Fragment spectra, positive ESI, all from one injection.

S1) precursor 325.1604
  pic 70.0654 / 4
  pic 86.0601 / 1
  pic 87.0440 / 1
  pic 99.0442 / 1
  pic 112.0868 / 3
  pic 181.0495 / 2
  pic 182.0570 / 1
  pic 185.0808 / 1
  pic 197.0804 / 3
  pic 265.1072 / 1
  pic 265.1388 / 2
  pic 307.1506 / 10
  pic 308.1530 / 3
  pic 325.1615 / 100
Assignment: Ion C12H25N2O8+; neutral C12H24N2O8, RDBE 2; structure open. RT 1.5 min.
Fragment ions: 70.0654 = C4H8N+; 86.0601 = C4H8NO+; 87.0440 = C4H7O2+; 99.0442 = C5H7O2+; 181.0495 = C9H9O4+; 182.0570 = C9H10O4+•; 185.0808 = C9H13O4+; 197.0804 = C10H13O4+; 265.1388 = C10H21N2O6+; 307.1506 = C12H23N2O7+; 325.1615 = precursor

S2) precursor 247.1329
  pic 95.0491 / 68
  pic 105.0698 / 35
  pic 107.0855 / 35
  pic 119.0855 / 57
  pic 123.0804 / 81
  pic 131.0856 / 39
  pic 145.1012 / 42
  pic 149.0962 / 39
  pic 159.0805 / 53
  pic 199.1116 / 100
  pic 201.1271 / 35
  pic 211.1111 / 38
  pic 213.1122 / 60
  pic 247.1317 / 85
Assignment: The ion is C15H19O3+. Confidence 1.00. RT 1.8 min.
Fragment ions: 95.0491 = C6H7O+; 105.0698 = C8H9+; 107.0855 = C8H11+; 119.0855 = C9H11+; 131.0856 = C10H11+; 145.1012 = C11H13+; 149.0962 = C10H13O+; 159.0805 = C11H11O+; 199.1116 = C14H15O+; 201.1271 = C14H17O+; 211.1111 = C15H15O+; 247.1317 = precursor

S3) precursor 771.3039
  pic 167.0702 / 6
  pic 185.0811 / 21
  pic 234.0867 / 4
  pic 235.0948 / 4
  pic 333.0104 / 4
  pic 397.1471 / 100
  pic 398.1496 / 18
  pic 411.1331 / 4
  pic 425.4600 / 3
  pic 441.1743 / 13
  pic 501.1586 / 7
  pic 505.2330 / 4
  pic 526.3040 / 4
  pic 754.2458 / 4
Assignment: The ion is C34H52NaO18+. Confidence 0.96. RT 1.6 min.
Fragment ions: 167.0702 = C9H11O3+; 185.0811 = C9H13O4+

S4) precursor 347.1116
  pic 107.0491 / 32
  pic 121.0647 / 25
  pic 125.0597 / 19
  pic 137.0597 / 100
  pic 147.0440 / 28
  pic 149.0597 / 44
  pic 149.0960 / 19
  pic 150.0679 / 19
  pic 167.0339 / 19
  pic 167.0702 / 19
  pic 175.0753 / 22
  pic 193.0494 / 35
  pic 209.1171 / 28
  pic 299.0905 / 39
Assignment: Likely formula C18H18O7 ([M+H]+, ion C18H19O7+). Confidence 0.83. RT 1.9 min.
Fragment ions: 107.0491 = C7H7O+; 121.0647 = C8H9O+; 125.0597 = C7H9O2+; 137.0597 = C8H9O2+; 147.0440 = C9H7O2+; 149.0597 = C9H9O2+; 149.0960 = C10H13O+; 150.0679 = C9H10O2+•; 167.0339 = C8H7O4+; 167.0702 = C9H11O3+; 175.0753 = C11H11O2+; 193.0494 = C10H9O4+; 299.0905 = C17H15O5+

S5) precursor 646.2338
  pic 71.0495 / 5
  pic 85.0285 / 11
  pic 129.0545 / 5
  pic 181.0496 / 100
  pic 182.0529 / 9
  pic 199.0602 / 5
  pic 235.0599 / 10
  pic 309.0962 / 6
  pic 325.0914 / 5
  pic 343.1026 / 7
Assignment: Likely formula C28H36O16 ([M+NH4]+, ion C28H40NO16+). Likely class: Tannins. Confidence 1.00. RT 2.0 min.
Fragment ions: 71.0495 = C4H7O+; 85.0285 = C4H5O2+; 129.0545 = C6H9O3+; 181.0496 = C9H9O4+; 199.0602 = C9H11O5+; 235.0599 = C12H11O5+; 309.0962 = C15H17O7+; 325.0914 = C15H17O8+; 343.1026 = C15H19O9+

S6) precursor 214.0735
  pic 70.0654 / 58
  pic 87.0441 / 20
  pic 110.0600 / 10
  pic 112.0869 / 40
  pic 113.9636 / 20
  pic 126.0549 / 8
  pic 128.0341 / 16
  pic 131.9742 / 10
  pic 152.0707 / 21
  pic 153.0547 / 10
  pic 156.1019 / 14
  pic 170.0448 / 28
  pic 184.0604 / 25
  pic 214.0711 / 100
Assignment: The ion is C9H12NO5+. Confidence 0.92. RT 0.3 min.
Fragment ions: 70.0654 = C4H8N+; 87.0441 = C4H7O2+; 110.0600 = C6H8NO+; 126.0549 = C6H8NO2+; 128.0341 = C5H6NO3+; 152.0707 = C8H10NO2+; 153.0547 = C8H9O3+; 170.0448 = C7H8NO4+; 184.0604 = C8H10NO4+; 214.0711 = precursor

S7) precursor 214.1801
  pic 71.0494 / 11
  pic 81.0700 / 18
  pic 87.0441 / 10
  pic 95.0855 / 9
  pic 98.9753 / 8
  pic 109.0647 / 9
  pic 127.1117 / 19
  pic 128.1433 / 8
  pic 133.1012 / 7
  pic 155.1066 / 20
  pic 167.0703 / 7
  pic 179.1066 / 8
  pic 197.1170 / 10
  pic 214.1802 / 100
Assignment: The ion is C12H24NO2+. Confidence 1.00. RT 1.8 min.
Fragment ions: 71.0494 = C4H7O+; 81.0700 = C6H9+; 87.0441 = C4H7O2+; 95.0855 = C7H11+; 109.0647 = C7H9O+; 127.1117 = C8H15O+; 128.1433 = C8H18N+; 133.1012 = C10H13+; 155.1066 = C9H15O2+; 214.1802 = precursor

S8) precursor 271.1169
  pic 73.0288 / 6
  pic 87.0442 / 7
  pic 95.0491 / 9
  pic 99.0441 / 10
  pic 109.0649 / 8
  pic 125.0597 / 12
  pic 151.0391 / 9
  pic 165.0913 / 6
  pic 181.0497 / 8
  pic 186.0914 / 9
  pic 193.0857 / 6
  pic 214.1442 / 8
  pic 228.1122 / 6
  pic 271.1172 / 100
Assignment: C13H19O6+ fits the precursor and fragments; [M+H]+ of C13H18O6. Structure not assigned. RT 1.4 min.
Fragment ions: 73.0288 = C3H5O2+; 87.0442 = C4H7O2+; 95.0491 = C6H7O+; 99.0441 = C5H7O2+; 109.0649 = C7H9O+; 125.0597 = C7H9O2+; 151.0391 = C8H7O3+; 165.0913 = C10H13O2+; 181.0497 = C9H9O4+; 193.0857 = C11H13O3+; 271.1172 = precursor

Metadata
Species: Homo sapiens
MS platform: Q Exactive
Material: oral cavity swab
Extract: ethanol-water (9:1)
Time: day 4
Method: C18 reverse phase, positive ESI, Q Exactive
